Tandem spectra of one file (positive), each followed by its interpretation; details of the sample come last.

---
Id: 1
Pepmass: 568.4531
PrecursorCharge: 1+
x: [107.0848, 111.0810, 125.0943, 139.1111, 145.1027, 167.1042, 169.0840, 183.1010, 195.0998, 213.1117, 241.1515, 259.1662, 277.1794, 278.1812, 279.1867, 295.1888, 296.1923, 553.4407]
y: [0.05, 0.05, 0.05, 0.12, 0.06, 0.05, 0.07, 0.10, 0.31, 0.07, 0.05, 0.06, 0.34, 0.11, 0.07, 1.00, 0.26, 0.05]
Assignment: Ion C33H62NO6+, likely [M+NH4]+ of C33H58O6; structure open. Confidence 0.93. It comes off at 530 s.
Fragment ions: 107.0848: C8H11+ | 111.0810: C7H11O+ | 125.0943: C8H13O+ | 139.1111: C9H15O+ | 167.1042: C10H15O2+ | 169.0840: C9H13O3+ | 183.1010: C10H15O3+ | 195.0998: C11H15O3+ | 213.1117: C11H17O4+ | 259.1662: C17H23O2+ | 277.1794: C17H25O3+ | 295.1888: C17H27O4+

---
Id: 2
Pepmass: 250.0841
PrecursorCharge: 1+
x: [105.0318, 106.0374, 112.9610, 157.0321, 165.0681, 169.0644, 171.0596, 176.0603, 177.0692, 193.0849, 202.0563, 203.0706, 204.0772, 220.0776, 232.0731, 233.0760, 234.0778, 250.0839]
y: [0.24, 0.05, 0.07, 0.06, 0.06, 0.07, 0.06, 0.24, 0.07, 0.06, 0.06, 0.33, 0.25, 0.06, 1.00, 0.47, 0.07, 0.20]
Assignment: Ion C16H12NO2+, likely [M+H]+ of C16H11NO2; structure open. Confidence 0.96. It comes off at 439 s.
Candidates for C16H11NO2 [M+H]+, with the chance of each: 2-Cyano-3,3-diphenylacrylic acid, N#CC(C(=O)O)=C(c1ccccc1)c1ccccc1 (15%) | O=C1C(=CNc2ccccc2)C(=O)c2ccccc21 (in silico) (8%) | something else (77%)
Fragment ions: 105.0318: C7H5O+ | 165.0681: C13H9+ loss of C3H3NO2 | 169.0644: C12H9O+ loss of C4H3NO | 177.0692: C14H9+ loss of C2H3NO2 | 204.0772: C15H10N+ loss of CH2O2 | 232.0731: C16H10NO+ loss of H2O | 250.0839: precursor

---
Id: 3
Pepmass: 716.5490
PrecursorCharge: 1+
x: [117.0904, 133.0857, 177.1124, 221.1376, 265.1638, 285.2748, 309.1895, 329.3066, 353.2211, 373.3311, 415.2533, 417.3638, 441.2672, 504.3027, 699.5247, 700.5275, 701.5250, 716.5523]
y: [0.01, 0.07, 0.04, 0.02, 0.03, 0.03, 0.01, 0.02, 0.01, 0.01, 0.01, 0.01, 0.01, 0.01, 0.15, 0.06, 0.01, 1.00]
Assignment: Ion C36H78NO12+, likely [M+NH4]+ of C36H74O12; structure open. Class: Organooxygen compounds. Confidence 0.94. It comes off at 435 s.
Candidates for C36H74O12 [M+NH4]+, with the chance of each: CCCCCCCCCCCCCCOCCOCCOCCOCCOCCOCCOCCOCCOCCOCCOCCO (52%) | something else (48%)
Fragment ions: 117.0904: C6H13O2+ | 133.0857: C6H13O3+ | 177.1124: C8H17O4+ | 221.1376: C10H21O5+ | 265.1638: C12H25O6+ | 285.2748: C18H37O2+ | 309.1895: C14H29O7+ | 373.3311: C22H45O4+ | 415.2533: C18H39O10+ | 504.3027: C21H46NO12+ | 699.5247: C36H75O12+ loss of NH3 | 716.5523: precursor

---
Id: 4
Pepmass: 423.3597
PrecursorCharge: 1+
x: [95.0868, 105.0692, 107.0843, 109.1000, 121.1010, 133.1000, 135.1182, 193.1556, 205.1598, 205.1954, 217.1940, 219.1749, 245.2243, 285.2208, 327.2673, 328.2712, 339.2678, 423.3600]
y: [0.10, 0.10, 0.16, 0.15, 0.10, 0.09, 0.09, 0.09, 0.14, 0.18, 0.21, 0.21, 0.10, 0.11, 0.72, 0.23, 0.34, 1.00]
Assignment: The ion is C30H47O+. Confidence 0.97. It comes off at 508 s.
Fragment ions: 95.0868: C7H11+ | 105.0692: C8H9+ | 107.0843: C8H11+ | 109.1000: C8H13+ | 121.1010: C9H13+ | 133.1000: C10H13+ | 193.1556: C13H21O+ | 205.1598: C14H21O+ | 205.1954: C15H25+ | 217.1940: C16H25+ | 219.1749: C15H23O+ | 245.2243: C18H29+ | 285.2208: C20H29O+ | 327.2673: C23H35O+ loss of C7H12 | 339.2678: C24H35O+ loss of C6H12 | 423.3600: precursor

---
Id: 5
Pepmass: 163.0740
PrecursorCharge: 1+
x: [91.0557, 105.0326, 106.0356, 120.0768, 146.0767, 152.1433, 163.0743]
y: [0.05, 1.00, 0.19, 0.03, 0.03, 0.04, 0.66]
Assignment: The ion is C10H11O2+. Confidence 1.00. It comes off at 347 s.
Candidates, with the chance of each: Allyl benzoate, C=CCOC(=O)c1ccccc1 as [M+H]+ (21%) | Benzoylacetone, CC(=O)CC(=O)c1ccccc1 as [M+H]+ (11%) | 3-hydroxypropyl benzoate, O=C(OCCCO)c1ccccc1 as [M+H-H2O]+ (6%) | something else (62%)
Fragment ions: 105.0326: C7H5O+ loss of C3H6O | 163.0743: precursor

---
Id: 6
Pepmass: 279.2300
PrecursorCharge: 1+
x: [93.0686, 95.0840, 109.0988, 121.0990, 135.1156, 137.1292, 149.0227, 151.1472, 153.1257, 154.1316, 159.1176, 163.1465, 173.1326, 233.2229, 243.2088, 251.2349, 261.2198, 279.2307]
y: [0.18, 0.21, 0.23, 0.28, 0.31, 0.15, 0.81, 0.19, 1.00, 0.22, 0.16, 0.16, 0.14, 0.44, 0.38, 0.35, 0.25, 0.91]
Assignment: The ion is C18H31O2+. Confidence 0.99. It comes off at 384 s.
Fragment ions: 93.0686: C7H9+ | 95.0840: C7H11+ | 109.0988: C8H13+ | 121.0990: C9H13+ | 135.1156: C10H15+ | 151.1472: C11H19+ | 153.1257: C10H17O+ | 163.1465: C12H19+ | 233.2229: C17H29+ loss of CH2O2 | 243.2088: C18H27+ loss of 2 H2O | 251.2349: C17H31O+ loss of CO | 261.2198: C18H29O+ loss of H2O | 279.2307: precursor

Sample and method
Organism: Homo sapiens
MS platform: maXis
Material: skin swab
Data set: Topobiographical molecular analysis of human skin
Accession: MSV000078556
